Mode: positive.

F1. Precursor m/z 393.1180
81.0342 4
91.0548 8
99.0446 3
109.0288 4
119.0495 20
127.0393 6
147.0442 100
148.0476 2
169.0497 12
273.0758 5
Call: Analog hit: [4-acetyloxy-2,5-dihydroxy-6-(hydroxymethyl)oxan-3-yl] (E)-3-(4-hydroxyphenyl)prop-2-enoate | CC(=O)OC1C(O)C(CO)OC(O)C1OC(=O)C=Cc1ccc(O)cc1 | [M+H-H2O]+ | delta +42.0106 | +C2H2O. Ion formula C19H21O9+. The scaffold is a hypothesis. Collision energy 27.5.
Assigned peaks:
81.0342 = C5H5O+
91.0548 = C7H7+
109.0288 = C6H5O2+
119.0495 = C8H7O+
127.0393 = C6H7O3+
147.0442 = C9H7O2+
169.0497 = C8H9O4+
273.0758 = C15H13O5+ (C4H8O4 lost)

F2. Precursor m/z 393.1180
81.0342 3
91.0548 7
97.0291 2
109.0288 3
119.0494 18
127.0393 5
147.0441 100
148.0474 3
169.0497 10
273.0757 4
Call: Ion formula probably C19H21O9+. (p = 0.83). Collision energy 27.5.
Assigned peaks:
91.0548 = C7H7+
119.0494 = C8H7O+
127.0393 = C6H7O3+
147.0441 = C9H7O2+
169.0497 = C8H9O4+
273.0757 = C15H13O5+ (C4H8O4 lost)

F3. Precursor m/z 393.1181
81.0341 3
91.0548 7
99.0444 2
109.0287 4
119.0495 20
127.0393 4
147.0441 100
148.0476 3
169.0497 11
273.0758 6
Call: Ion formula probably C19H21O9+. (p = 0.83). Collision energy 27.5.
Assigned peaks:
91.0548 = C7H7+
119.0495 = C8H7O+
127.0393 = C6H7O3+
147.0441 = C9H7O2+
169.0497 = C8H9O4+
273.0758 = C15H13O5+ (C4H8O4 lost)

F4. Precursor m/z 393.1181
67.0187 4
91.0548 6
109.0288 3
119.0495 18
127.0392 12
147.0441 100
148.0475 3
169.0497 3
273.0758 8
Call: Ion formula probably C19H21O9+. (p = 0.83). Collision energy 27.5.
Assigned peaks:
91.0548 = C7H7+
119.0495 = C8H7O+
127.0392 = C6H7O3+
147.0441 = C9H7O2+
273.0758 = C15H13O5+ (C4H8O4 lost)

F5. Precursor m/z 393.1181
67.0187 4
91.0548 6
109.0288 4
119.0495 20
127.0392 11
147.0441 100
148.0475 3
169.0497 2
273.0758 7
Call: Ion formula probably C19H21O9+. (p = 0.83). Collision energy 27.5.
Assigned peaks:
67.0187 = C4H3O+
91.0548 = C7H7+
119.0495 = C8H7O+
127.0392 = C6H7O3+
147.0441 = C9H7O2+
273.0758 = C15H13O5+ (C4H8O4 lost)

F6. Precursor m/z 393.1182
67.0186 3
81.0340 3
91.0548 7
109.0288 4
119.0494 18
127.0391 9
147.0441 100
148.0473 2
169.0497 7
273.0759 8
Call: Ion formula probably C19H21O9+. (p = 0.83). Collision energy 27.5.
Assigned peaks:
91.0548 = C7H7+
119.0494 = C8H7O+
127.0391 = C6H7O3+
147.0441 = C9H7O2+
169.0497 = C8H9O4+
273.0759 = C15H13O5+ (C4H8O4 lost)

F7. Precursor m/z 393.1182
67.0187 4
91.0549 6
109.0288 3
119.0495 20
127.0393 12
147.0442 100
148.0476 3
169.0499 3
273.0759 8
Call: Ion formula probably C19H21O9+. (p = 0.83). Collision energy 27.5.
Assigned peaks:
67.0187 = C4H3O+
91.0549 = C7H7+
119.0495 = C8H7O+
127.0393 = C6H7O3+
147.0442 = C9H7O2+
273.0759 = C15H13O5+ (C4H8O4 lost)

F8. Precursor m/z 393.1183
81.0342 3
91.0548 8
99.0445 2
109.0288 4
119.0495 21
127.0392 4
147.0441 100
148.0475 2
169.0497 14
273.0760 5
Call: Ion formula probably C19H21O9+. (p = 0.83). Collision energy 27.5.
Assigned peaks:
91.0548 = C7H7+
119.0495 = C8H7O+
147.0441 = C9H7O2+
169.0497 = C8H9O4+
273.0760 = C15H13O5+ (C4H8O4 lost)

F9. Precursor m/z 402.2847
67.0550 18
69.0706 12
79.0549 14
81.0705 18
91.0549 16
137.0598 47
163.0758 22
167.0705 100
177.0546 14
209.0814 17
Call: Likely formula C21H36O6 ([M+NH4]+, ion C21H40NO6+). (p = 0.97). Collision energy 27.5.
Assigned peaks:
67.0550 = C5H7+
69.0706 = C5H9+
79.0549 = C6H7+
81.0705 = C6H9+
91.0549 = C7H7+
137.0598 = C8H9O2+
163.0758 = C10H11O2+
167.0705 = C9H11O3+
177.0546 = C10H9O3+
209.0814 = C11H13O4+ (C10H27NO2 lost)

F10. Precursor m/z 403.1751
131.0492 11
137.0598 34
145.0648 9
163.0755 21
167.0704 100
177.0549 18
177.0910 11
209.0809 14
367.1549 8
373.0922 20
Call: Ion formula C22H27O7+; adduct and structure open. (p = 1.00). Collision energy 27.5.
Assigned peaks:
131.0492 = C9H7O+
137.0598 = C8H9O2+
145.0648 = C10H9O+
163.0755 = C10H11O2+
167.0704 = C9H11O3+
177.0549 = C10H9O3+
177.0910 = C11H13O2+
209.0809 = C11H13O4+ (C11H14O3 lost)
367.1549 = C22H23O5+ (2 H2O lost)

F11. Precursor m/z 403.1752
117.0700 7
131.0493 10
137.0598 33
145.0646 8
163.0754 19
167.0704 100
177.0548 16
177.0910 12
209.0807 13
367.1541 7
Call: Ion formula C22H27O7+; adduct and structure open. (p = 1.00). Collision energy 27.5.
Assigned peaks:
117.0700 = C9H9+
131.0493 = C9H7O+
137.0598 = C8H9O2+
145.0646 = C10H9O+
163.0754 = C10H11O2+
167.0704 = C9H11O3+
177.0548 = C10H9O3+
177.0910 = C11H13O2+
209.0807 = C11H13O4+ (C11H14O3 lost)
367.1541 = C22H23O5+ (2 H2O lost)

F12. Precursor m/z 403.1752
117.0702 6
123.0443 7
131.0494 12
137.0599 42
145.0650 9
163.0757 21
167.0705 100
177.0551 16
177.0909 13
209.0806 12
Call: Ion formula C22H27O7+; adduct and structure open. (p = 1.00). Collision energy 27.5.
Assigned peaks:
117.0702 = C9H9+
123.0443 = C7H7O2+
131.0494 = C9H7O+
137.0599 = C8H9O2+
145.0650 = C10H9O+
163.0757 = C10H11O2+
167.0705 = C9H11O3+
177.0551 = C10H9O3+
177.0909 = C11H13O2+
209.0806 = C11H13O4+ (C11H14O3 lost)

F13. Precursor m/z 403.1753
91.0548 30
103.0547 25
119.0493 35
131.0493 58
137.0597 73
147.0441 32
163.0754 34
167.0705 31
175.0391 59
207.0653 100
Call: Formula only (level 4): C22H26O7, [M+H]+. Collision energy 27.5.
Assigned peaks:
91.0548 = C7H7+
103.0547 = C8H7+
119.0493 = C8H7O+
131.0493 = C9H7O+
137.0597 = C8H9O2+
147.0441 = C9H7O2+
163.0754 = C10H11O2+
167.0705 = C9H11O3+
175.0391 = C10H7O3+
207.0653 = C11H11O4+ (C11H16O3 lost)

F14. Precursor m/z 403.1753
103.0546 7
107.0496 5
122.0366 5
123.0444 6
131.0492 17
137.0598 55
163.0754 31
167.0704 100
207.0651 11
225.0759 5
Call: Ion formula C22H27O7+; adduct and structure open. (p = 1.00). Collision energy 27.5.
Assigned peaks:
103.0546 = C8H7+
107.0496 = C7H7O+
123.0444 = C7H7O2+
131.0492 = C9H7O+
137.0598 = C8H9O2+
163.0754 = C10H11O2+
167.0704 = C9H11O3+
207.0651 = C11H11O4+ (C11H16O3 lost)
225.0759 = C11H13O5+ (C11H14O2 lost)

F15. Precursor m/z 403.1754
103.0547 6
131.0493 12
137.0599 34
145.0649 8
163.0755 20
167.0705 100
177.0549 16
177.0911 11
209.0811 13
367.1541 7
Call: Ion formula C22H27O7+; adduct and structure open. (p = 1.00). Collision energy 27.5.
Assigned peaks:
103.0547 = C8H7+
131.0493 = C9H7O+
137.0599 = C8H9O2+
145.0649 = C10H9O+
163.0755 = C10H11O2+
167.0705 = C9H11O3+
177.0549 = C10H9O3+
177.0911 = C11H13O2+
209.0811 = C11H13O4+ (C11H14O3 lost)
367.1541 = C22H23O5+ (2 H2O lost)

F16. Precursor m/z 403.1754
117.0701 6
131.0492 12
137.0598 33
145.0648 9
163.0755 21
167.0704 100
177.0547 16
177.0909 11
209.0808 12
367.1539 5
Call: Ion formula C22H27O7+; adduct and structure open. (p = 1.00). Collision energy 27.5.
Assigned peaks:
117.0701 = C9H9+
131.0492 = C9H7O+
137.0598 = C8H9O2+
145.0648 = C10H9O+
163.0755 = C10H11O2+
167.0704 = C9H11O3+
177.0547 = C10H9O3+
177.0909 = C11H13O2+
209.0808 = C11H13O4+ (C11H14O3 lost)
367.1539 = C22H23O5+ (2 H2O lost)

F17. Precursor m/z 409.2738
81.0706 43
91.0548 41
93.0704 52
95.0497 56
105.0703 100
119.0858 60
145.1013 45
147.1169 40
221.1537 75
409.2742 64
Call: Ion formula C27H37O3+; adduct and structure open. (p = 0.99). Collision energy 27.5.
Assigned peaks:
81.0706 = C6H9+
91.0548 = C7H7+
93.0704 = C7H9+
95.0497 = C6H7O+
105.0703 = C8H9+
119.0858 = C9H11+
145.1013 = C11H13+
147.1169 = C11H15+
221.1537 = C14H21O2+ (C13H16O lost)
409.2742 = C27H37O3+ (precursor)

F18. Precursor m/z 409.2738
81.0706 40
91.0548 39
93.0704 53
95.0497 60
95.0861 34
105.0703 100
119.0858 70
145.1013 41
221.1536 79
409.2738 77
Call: Ion formula C27H37O3+; adduct and structure open. Class: Prenol lipids. (p = 0.99). Collision energy 27.5.
Assigned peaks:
81.0706 = C6H9+
91.0548 = C7H7+
93.0704 = C7H9+
95.0497 = C6H7O+
95.0861 = C7H11+
105.0703 = C8H9+
119.0858 = C9H11+
145.1013 = C11H13+
221.1536 = C14H21O2+ (C13H16O lost)
409.2738 = C27H37O3+ (precursor)

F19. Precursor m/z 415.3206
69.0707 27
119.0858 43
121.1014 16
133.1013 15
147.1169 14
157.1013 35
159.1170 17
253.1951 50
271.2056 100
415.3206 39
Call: diosgenin, C27H42O3, [M+H]+, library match (level 2). SMILES CC1CCC2(OC1)OC1CC3C4CC=C5CC(O)CCC5(C)C4CCC3(C)C1C2C. Collision energy 27.5.
Assigned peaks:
119.0858 = C9H11+
121.1014 = C9H13+
133.1013 = C10H13+
147.1169 = C11H15+
157.1013 = C12H13+
159.1170 = C12H15+
253.1951 = C19H25+ (C8H18O3 lost)
271.2056 = C19H27O+ (C8H16O2 lost)
415.3206 = C27H43O3+ (precursor)

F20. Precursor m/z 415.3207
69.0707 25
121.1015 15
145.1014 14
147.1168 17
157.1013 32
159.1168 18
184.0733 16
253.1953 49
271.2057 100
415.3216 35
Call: Formula C27H42O3, ion [M+H]+. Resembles diosgenin (C1CC2(C)C(=CCC3C2CCC2(C)C3CC3OC4(CCC(C)CO4)C(C)C32)CC1O) but not peak for peak; possibly an isomer. Collision energy 27.5.
Assigned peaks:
121.1015 = C9H13+
145.1014 = C11H13+
147.1168 = C11H15+
157.1013 = C12H13+
159.1168 = C12H15+
253.1953 = C19H25+ (C8H18O3 lost)
271.2057 = C19H27O+ (C8H16O2 lost)
415.3216 = C27H43O3+ (precursor)

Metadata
Organism listed for the study: Musa balbisiana
Acquired on: Q Exactive
Data set: Reference metabolome of Musa balbisiana, several tissues, redundant spectra removed
